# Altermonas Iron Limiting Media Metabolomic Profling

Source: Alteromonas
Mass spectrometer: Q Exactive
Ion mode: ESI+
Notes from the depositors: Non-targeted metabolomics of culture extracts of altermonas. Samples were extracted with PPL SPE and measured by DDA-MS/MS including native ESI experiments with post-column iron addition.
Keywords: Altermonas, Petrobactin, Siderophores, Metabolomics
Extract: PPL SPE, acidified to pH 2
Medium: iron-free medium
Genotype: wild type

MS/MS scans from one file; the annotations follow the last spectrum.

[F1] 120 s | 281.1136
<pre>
- 281.113=17 "precursor"
- 263.103=2
- 235.108=50 "C12H15N2O3+ loss of CH2O2"
- 218.081=4
- 217.097=2 "C12H13N2O2+ loss of CH2O2 + H2O"
- 192.102=1
- 189.102=6
- 182.082=2
- 176.071=2
- 172.076=1 "C11H10NO+ loss of C2H7NO4"
- 166.086=43 "C9H12NO2+ loss of C4H5NO3"
- 149.060=2 "C9H9O2+ loss of C4H8N2O3"
- 136.076=1
- 131.049=3 "C9H7O+ loss of C4H10N2O4"
- 130.065=3 "C9H8N+ loss of C4H9NO5"
- 120.081=100 "C8H10N+ loss of C5H7NO5"
- 103.055=2 "C8H7+ loss of C5H10N2O5"
- 88.040=2 "C3H6NO2+ loss of C10H11NO3"
- 84.081=1
</pre>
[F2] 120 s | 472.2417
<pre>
- 472.243=2 "precursor"
- 454.231=2
- 341.124=3
- 313.130=6 "C15H21O7+ loss of C5H13N5O"
- 302.135=100 "C12H20N3O6+ loss of C8H14N2O2"
- 286.176=1
- 284.124=3
- 244.129=15 "C10H18N3O4+"
- 229.119=2
- 227.102=1
- 205.082=10 "C7H13N2O5+"
- 201.124=8 "C9H17N2O3+"
- 187.108=18 "C8H15N2O3+"
- 187.072=4
- 173.092=7 "C7H13N2O3+"
- 171.113=2
- 170.045=1
- 166.061=20 "C7H8N3O2+"
- 159.076=1
- 155.082=42 "C7H11N2O2+"
- 148.061=4
- 143.118=9 "C7H15N2O+"
- 130.050=1
- 127.087=20 "C6H11N2O+"
- 120.056=1
- 116.071=6 "C5H10NO2+"
- 102.055=1
- 86.097=9 "C5H12N+"
- 86.061=1
</pre>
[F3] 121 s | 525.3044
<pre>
- 525.304=82 "precursor"
- 507.294=3
- 450.271=13 "C22H36N5O5+ loss of C2H5NO2"
- 438.235=11 "C20H32N5O6+ loss of C4H9NO"
- 428.251=4
- 422.276=7 "C21H36N5O4+ loss of C3H5NO3"
- 363.202=5 "C18H27N4O4+ loss of C6H14N2O3"
- 353.219=3
- 351.201=3
- 335.208=7
- 329.182=54 "C14H25N4O5+ loss of C10H16N2O2"
- 325.223=4
- 321.139=2
- 320.134=3
- 319.132=2
- 282.144=1
- 272.161=38 "C12H22N3O4+"
- 264.134=4
- 254.150=58 "C12H20N3O3+"
- 236.140=3
- 229.155=2
- 226.155=23 "C11H20N3O2+"
- 197.129=34 "C10H17N2O2+"
- 175.108=9 "C7H15N2O3+"
- 171.076=3
- 169.134=93 "C9H17N2O+"
- 167.082=9 "C8H11N2O2+"
- 155.082=100 "C7H11N2O2+"
- 143.082=1
- 128.071=1
- 127.087=57 "C6H11N2O+"
- 120.081=1
- 116.071=2
- 115.087=1
- 86.097=2
- 86.061=6 "C4H8NO+"
</pre>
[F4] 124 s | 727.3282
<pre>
- 727.328=46 "precursor"
- 612.263=20 "C24H42N3O15+ loss of C5H9NO2"
- 594.247=7
- 555.241=29 "C22H39N2O14+ loss of C7H12N2O3"
- 537.231=19 "C22H37N2O13+ loss of C7H14N2O4"
- 509.235=7 "C21H37N2O12+"
- 383.194=9
- 369.214=30
- 341.181=13
- 323.171=10
- 318.130=17 "C12H20N3O7+"
- 286.140=20 "C12H20N3O5+"
- 284.088=8 "C11H14N3O6+"
- 282.145=9 "C13H20N3O4+"
- 272.160=7 "C12H22N3O4+"
- 270.108=10 "C11H16N3O5+"
- 254.150=21 "C12H20N3O3+"
- 252.098=14 "C11H14N3O4+"
- 229.118=8 "C10H17N2O4+"
- 224.103=20 "C10H14N3O3+"
- 213.124=16 "C10H17N2O3+"
- 197.129=33 "C10H17N2O2+"
- 187.072=12 "C7H11N2O4+"
- 173.092=55 "C7H13N2O3+"
- 171.077=21 "C7H11N2O3+"
- 169.134=100 "C9H17N2O+"
- 159.076=10 "C6H11N2O3+"
- 155.082=43 "C7H11N2O2+"
- 145.061=11 "C5H9N2O3+"
- 143.082=8 "C6H11N2O2+"
- 127.087=36 "C6H11N2O+"
- 116.071=34 "C5H10NO2+"
- 115.087=21 "C5H11N2O+"
- 86.097=8 "C5H12N+"
- 86.061=21 "C4H8NO+"
- 84.082=8 "C5H10N+"
</pre>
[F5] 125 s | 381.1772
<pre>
- 381.175=8 "precursor"
- 363.163=2
- 335.208=2
- 335.170=3
- 317.151=1
- 266.114=44 "C12H16N3O4+ loss of C5H9NO2"
- 238.119=6 "C11H16N3O3+ loss of C6H9NO3"
- 234.109=3
- 222.160=7 "C12H20N3O+ loss of C5H5NO5"
- 220.109=1
- 213.124=100 "C10H17N2O3+ loss of C7H8N2O3"
- 183.077=14 "C8H11N2O3+ loss of C9H14N2O3"
- 169.061=8 "C7H9N2O3+"
- 156.077=1
- 155.081=2
- 141.066=3
- 129.102=1
- 127.087=2
- 120.081=1
- 116.071=23 "C5H10NO2+"
- 110.072=1
- 86.097=5 "C5H12N+"
- 86.061=1
- 84.081=3
- 84.045=3
</pre>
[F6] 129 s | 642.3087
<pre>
- 642.310=11 "precursor"
- 470.262=5
- 456.246=100
- 426.198=10
- 398.205=5
- 381.214=17
- 369.177=7
- 353.219=24
- 343.198=6
- 341.182=8
- 323.172=5
- 286.176=43 "C13H24N3O4+"
- 274.140=9 "C11H20N3O5+"
- 270.109=6 "C11H16N3O5+"
- 268.165=5 "C13H22N3O3+"
- 268.130=20
- 256.129=9 "C11H18N3O4+"
- 252.098=5
- 224.103=7 "C10H14N3O3+"
- 217.119=17 "C9H17N2O4+"
- 211.144=21 "C11H19N2O2+"
- 197.129=5 "C10H17N2O2+"
- 189.124=7 "C8H17N2O3+"
- 187.071=5 "C7H11N2O4+"
- 183.149=40 "C10H19N2O+"
- 183.077=4
- 171.077=44 "C7H11N2O3+"
- 169.134=27 "C9H17N2O+"
- 155.082=27 "C7H11N2O2+"
- 143.082=11 "C6H11N2O2+"
- 141.066=4
- 127.087=20 "C6H11N2O+"
- 116.071=4
- 115.087=6 "C5H11N2O+"
- 86.097=9 "C5H12N+"
- 86.061=21 "C4H8NO+"
</pre>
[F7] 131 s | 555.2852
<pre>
- 442.230=1
- 295.165=52 "C15H23N2O4+"
- 272.160=1
- 261.127=10
- 249.160=3
- 197.129=27 "C10H17N2O2+"
- 182.081=25 "C9H12NO3+"
- 171.076=2
- 169.134=3
- 165.055=6 "C9H9O3+"
- 155.082=3
- 136.076=9 "C8H10NO+"
- 127.087=2
- 86.097=100 "C5H12N+"
- 86.061=1
</pre>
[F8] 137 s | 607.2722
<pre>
- 589.262=5 "C27H37N6O9+ loss of H2O"
- 476.214=25 "C22H30N5O7+ loss of C5H9NO3"
- 458.203=8
- 448.219=18
- 430.209=3
- 403.182=57 "C16H27N4O8+"
- 385.172=55 "C16H25N4O7+"
- 329.146=4
- 311.136=3
- 285.120=2
- 272.124=100 "C11H18N3O5+"
- 254.114=16 "C11H16N3O4+"
- 244.129=11 "C10H18N3O4+"
- 233.112=17
- 228.098=12 "C9H14N3O4+"
- 226.119=15 "C10H16N3O3+"
- 215.103=57 "C9H15N2O4+"
- 205.097=3
- 197.092=3
- 189.087=3
- 188.103=10 "C7H14N3O3+"
- 177.102=20 "C10H13N2O+"
- 171.076=85 "C7H11N2O3+"
- 169.097=4
- 159.077=13 "C6H11N2O3+"
- 155.081=3
- 143.082=21 "C6H11N2O2+"
- 132.066=45 "C5H10NO3+"
- 131.082=3
- 130.050=9 "C5H8NO3+"
- 127.087=4
- 120.081=23 "C8H10N+"
- 113.071=3
- 86.097=3
- 86.061=49 "C4H8NO+"
- 84.045=6 "C4H6NO+"
</pre>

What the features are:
F1 (281.1136): C13H16N2O5, [M+H]+: Asp-Phe or an isomer (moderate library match). NC(CC(=O)O)C(=O)NC(Cc1ccccc1)C(=O)O. Compound class: Organic acids and derivatives / Carboxylic acids and derivatives.
F2 (472.2417): C20H34N5O8+; most likely C20H33N5O8 as [M+H]+. No structure assigned. Likely class: Polypeptides.
Structure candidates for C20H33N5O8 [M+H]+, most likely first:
  CCC(C)C(NC(=O)CN)C(=O)N1CCCC1C(=O)NCC(=O)NC(CCC(=O)O)C(=O)O (in silico): 5%
  CC(C)CC(NC(=O)CN)C(=O)N1CCCC1C(=O)NCC(=O)NC(CCC(=O)O)C(=O)O (in silico): 5%
  something else: 90%
F3 (525.3044): C24H41N6O7+; most likely C24H40N6O7 as [M+H]+. No structure assigned. Likely class: Polypeptides.
Structure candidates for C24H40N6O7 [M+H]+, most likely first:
  CC(C)C(NC(=O)C1CCCN1)C(=O)NCC(=O)N1CCCC1C(=O)NC(C(=O)NCC(=O)O)C(C)C (in silico): 21%
  something else: 79%
F4 (727.3282): Level 4: C29H50N4O17 | [M+H]+.
F5 (381.1772): C17H25N4O6+; most likely C17H24N4O6 as [M+H]+. No structure assigned. Likely class: Polypeptides.
Structure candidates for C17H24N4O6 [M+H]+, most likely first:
  O=C1CCC(C(=O)NCC(=O)N2CCCC2C(=O)N2CCCC2C(=O)O)N1 (in silico): 19%
  something else: 81%
F6 (642.3087): C27H44N7O11+; most likely C27H43N7O11 as [M+H]+. No structure assigned. Likely class: Polypeptides.
F7 (555.2852): Composition C26H43N4O7S+; not identified further. Likely class: Polypeptides.
F8 (607.2722): C27H39N6O10+; most likely C27H38N6O10 as [M+H]+. No structure assigned. Likely class: Carboxylic acids and derivatives.
Structure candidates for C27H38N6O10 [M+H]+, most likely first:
  CC(O)C(NC(=O)CNC(=O)C1CC(O)CN1C(=O)C(Cc1ccccc1)NC(=O)CN)C(=O)N1CC(O)CC1C(=O)O (in silico): 18%
  something else: 82%
